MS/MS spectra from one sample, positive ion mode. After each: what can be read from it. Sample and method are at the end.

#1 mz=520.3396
184.0734;100 (C5H15NO4P+)
104.1070;49 (C5H14NO+)
86.0965;15 (C5H12N+)
520.3397;10 (precursor)
185.0769;6
124.9999;6 (C2H6O4P+)
502.3288;4 (C26H49NO6P+ (H2O lost))
105.1103;3
146.9818;2
503.3317;1
Assignment: [M+H]+ of LPC 18:2, C26H50NO7P (rule-based lipid annotation). Retention 5.1 min.

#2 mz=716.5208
575.5038;100 (C37H67O4+)
280.2632;90 (C18H34NO+)
281.2663;87
282.2699;70
576.5074;53
95.0855;51 (C7H11+)
81.0700;46 (C6H9+)
283.2720;27
109.1012;26 (C8H13+)
93.0707;17 (C7H9+)
Assignment: Level 3: PE 34:2 | C39H74NO8P | [M+H]+. Retention 4.8 min.

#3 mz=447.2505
335.2578;100 (C21H35O3+)
112.9998;74 (CH6O4P+)
169.0261;60 (C4H10O5P+)
81.0700;40 (C6H9+)
95.0855;39 (C7H11+)
336.2612;28
93.0699;24 (C7H9+)
261.2211;23 (C18H29O+)
109.1012;22 (C8H13+)
121.1012;19 (C9H13+)
Assignment: C22H40O7P+; most likely C22H39O7P as [M+H]+. No structure assigned. Retention 5.1 min.
Structure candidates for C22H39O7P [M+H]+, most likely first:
  CCC=CCC=CCC=CCCCCCCCC(=O)OCC(O)COP(=O)(O)OC (in silico) (0.11)
  CCC=CCC=CCC=CCCCCCCCC(=O)OC(CO)COP(=O)(O)OC (in silico) (0.04)
  none of these (0.85)

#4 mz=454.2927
313.2731;100 (C19H37O3+)
314.2764;27
95.0856;10 (C7H11+)
85.1013;8 (C6H13+)
81.0700;6 (C6H9+)
109.1012;6 (C8H13+)
83.0857;6 (C6H11+)
313.2385;5 (C18H33O4+)
282.2787;3
257.2474;3
Assignment: LPE 16:0, C21H44NO7P, [M+H]+; lysophosphatidylethanolamine by its class-specific fragments. Retention 5.1 min.

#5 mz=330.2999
330.3001;100 (precursor)
282.2790;45 (C18H36NO+ (CH4O2 lost))
75.0636;41
294.2786;25 (C19H36NO+ (2 H2O lost))
312.2887;22 (C19H38NO2+ (H2O lost))
267.1590;16
300.2886;16 (C18H38NO2+ (CH2O lost))
86.0602;14 (C4H8NO+)
264.2680;13 (C18H34N+ (CH6O3 lost))
137.0597;12
Assignment: Composition C19H40NO3+; not identified further. Retention 5.1 min.

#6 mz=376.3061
173.1173;100 (C9H17O3+)
187.1328;69 (C10H19O3+)
241.1789;68
177.1274;50 (C12H17O+)
203.1276;46 (C10H19O4+)
125.0961;46 (C8H13O+)
277.2157;46 (C18H29O2+ (C2H13NO3 lost))
109.1012;42 (C8H13+)
159.1169;42 (C12H15+)
81.0700;41 (C6H9+)
Assignment: C20H42NO5+; most likely C20H38O5 as [M+NH4]+. No structure assigned. Class: Fatty Acyls. Retention 5.0 min.

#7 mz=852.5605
575.5038;100 (C37H67O4+)
576.5076;47
95.0857;31 (C7H11+)
81.0701;21 (C6H9+)
109.1012;13 (C8H13+)
83.0864;9 (C6H11+)
85.1021;9 (C6H13+)
123.1183;7
97.1018;6 (C7H13+)
239.2402;4
Assignment: Level 3: PI 34:2 | C43H79O13P | [M+NH4]+. Retention 4.8 min.

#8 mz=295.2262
277.2159;100 (C18H29O2+ (H2O lost))
81.0700;73 (C6H9+)
93.0699;63 (C7H9+)
95.0855;54 (C7H11+)
295.2262;48 (precursor)
111.0804;46 (C7H11O+)
107.0855;42 (C8H11+)
109.1012;38 (C8H13+)
83.0856;37 (C6H11+)
97.1012;37 (C7H13+)
Assignment: Composition C18H31O3+; not identified further. Retention 4.9 min.

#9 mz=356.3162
102.0914;100 (C5H12NO+)
356.3160;56 (precursor)
280.2631;41 (C18H34NO+ (C3H8O2 lost))
298.2734;39 (C18H36NO2+ (C3H6O lost))
95.0855;17 (C7H11+)
81.0700;15 (C6H9+)
281.2668;10
299.2767;10
109.1012;8 (C8H13+)
83.0856;7 (C6H11+)
Assignment: Best ion formula, uncertain: C21H42NO3+. Retention 5.1 min.

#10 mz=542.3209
146.9818;100 (C2H5NaO4P+)
483.2483;42 (C23H41NaO7P+ (C3H9N lost))
86.0965;30 (C5H12N+)
337.2733;26
542.3215;20 (precursor)
484.2515;14
95.0856;9 (C7H11+)
81.0701;9 (C6H9+)
338.2767;7
359.2555;5 (C21H36NaO3+)
Assignment: C26H50NNaO7P+; most likely C26H50NO7P as [M+Na]+. No structure assigned. Retention 5.0 min.

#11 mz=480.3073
339.2897;100 (C21H39O3+)
340.2931;28
95.0856;11 (C7H11+)
83.0857;10 (C6H11+)
81.0700;10 (C6H9+)
97.1012;8 (C7H13+)
121.1012;7 (C9H13+)
308.2939;7 (C20H38NO+)
109.1013;6 (C8H13+)
135.1169;6 (C10H15+)
Assignment: lysophosphatidylethanolamine; LPE 18:1; C23H46NO7P; [M+H]+. Retention 5.1 min.

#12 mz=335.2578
335.2570;100 (precursor)
81.0701;68 (C6H9+)
95.0856;64 (C7H11+)
93.0699;37 (C7H9+)
109.1012;32 (C8H13+)
107.0855;26 (C8H11+)
121.1012;25 (C9H13+)
79.0544;25 (C6H7+)
135.1168;18 (C10H15+)
119.0856;14 (C9H11+)
Assignment: Composition C21H35O3+; not identified further. Retention 5.1 min.

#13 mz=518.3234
184.0734;100 (C5H15NO4P+)
104.1070;54 (C5H14NO+)
86.0965;17 (C5H12N+)
156.0769;10
518.3246;9 (precursor)
110.0713;9
95.0856;6 (C7H11+)
124.9999;6 (C2H6O4P+)
81.0700;6 (C6H9+)
185.0768;5
Assignment: Level 3: LPC 18:3 | C26H48NO7P | [M+H]+. Retention 4.9 min.

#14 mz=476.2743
335.2578;100 (C21H35O3+)
119.0856;79 (C9H11+)
437.1933;27
336.2611;26
135.0804;23 (C9H11O+)
81.0700;18 (C6H9+)
95.0855;18 (C7H11+)
107.0855;12 (C8H11+)
93.0699;11 (C7H9+)
120.0888;9
Assignment: lysophosphatidylethanolamine; LPE 18:3; C23H42NO7P; [M+H]+. Retention 4.8 min.

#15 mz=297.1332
133.0648;100 (C9H9O+)
280.2630;37
232.9283;26
250.9387;20
81.0701;19 (C6H9+)
95.0856;16 (C7H11+)
134.0681;16
107.0856;9 (C8H11+)
109.1013;9 (C8H13+)
93.0698;8 (C7H9+)
Assignment: Composition C15H21O6+; not identified further. Retention 4.8 min.

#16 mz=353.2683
95.0855;100 (C7H11+)
81.0700;99 (C6H9+)
261.2210;96 (C18H29O+ (C3H8O3 lost))
121.1012;57 (C9H13+)
93.0699;56 (C7H9+)
109.1012;54 (C8H13+)
107.0855;49 (C8H11+)
135.1167;47 (C10H15+)
243.2106;45 (C18H27+)
149.1325;41 (C11H17+)
Assignment: Composition C21H37O4+; not identified further. Retention 5.0 min.

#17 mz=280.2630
280.2631;100 (precursor)
95.0855;16 (C7H11+)
81.0700;14 (C6H9+)
250.2523;9 (C17H32N+ (CH2O lost))
83.0857;8 (C6H11+)
109.1013;8 (C8H13+)
93.0699;8 (C7H9+)
79.0544;7 (C6H7+)
262.2528;6 (C18H32N+ (H2O lost))
121.1013;5 (C9H13+)
Assignment: Composition C18H34NO+; not identified further. Retention 5.0 min.

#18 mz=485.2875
313.2731;100 (C19H37O3+)
314.2764;25
155.0104;16 (C3H8O5P+)
95.0855;8
98.9842;8
85.1013;7
81.0701;5
109.1012;5 (C8H13+)
449.2662;5 (C22H42O7P+ (2 H2O lost))
83.0857;4
Assignment: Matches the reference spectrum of LPG 16:0: C22H45O9P, ion [M+H]+. Retention 5.2 min.

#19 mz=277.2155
277.2158;100 (precursor)
81.0700;60 (C6H9+)
95.0855;54 (C7H11+)
93.0699;52 (C7H9+)
107.0855;41 (C8H11+)
135.1168;31 (C10H15+)
109.1012;31 (C8H13+)
121.1012;31 (C9H13+)
79.0544;24 (C6H7+)
149.1325;22 (C11H17+)
Assignment: Composition C18H29O2+; not identified further. Retention 4.9 min.

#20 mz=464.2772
335.2579;100 (C21H35O3+)
169.0262;93 (C4H10O5P+)
112.9999;63 (CH6O4P+)
81.0701;32 (C6H9+)
336.2614;29
95.0856;27 (C7H11+)
93.0699;19 (C7H9+)
121.1012;17 (C9H13+)
261.2207;17 (C18H29O+)
107.0857;17 (C8H11+)
Assignment: C22H43NO7P+; most likely C22H39O7P as [M+NH4]+. No structure assigned. Retention 5.1 min.
Structure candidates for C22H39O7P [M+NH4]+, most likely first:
  CCC=CCC=CCC=CCCCCCCCC(=O)OCC(O)COP(=O)(O)OC (in silico) (0.16)
  CCC=CCC=CCC=CCCCCCCCC(=O)OC(CO)COP(=O)(O)OC (in silico) (0.03)
  none of these (0.81)

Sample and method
Species: Zea mays
Mass spectrometer: Q-Exactive
Preparation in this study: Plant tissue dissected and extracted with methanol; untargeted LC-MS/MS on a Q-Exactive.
Extract: methanol
Treatment: untreated control
Material: corn plant tissue
Data set: Corn-Bacillus Interaction V
Tags: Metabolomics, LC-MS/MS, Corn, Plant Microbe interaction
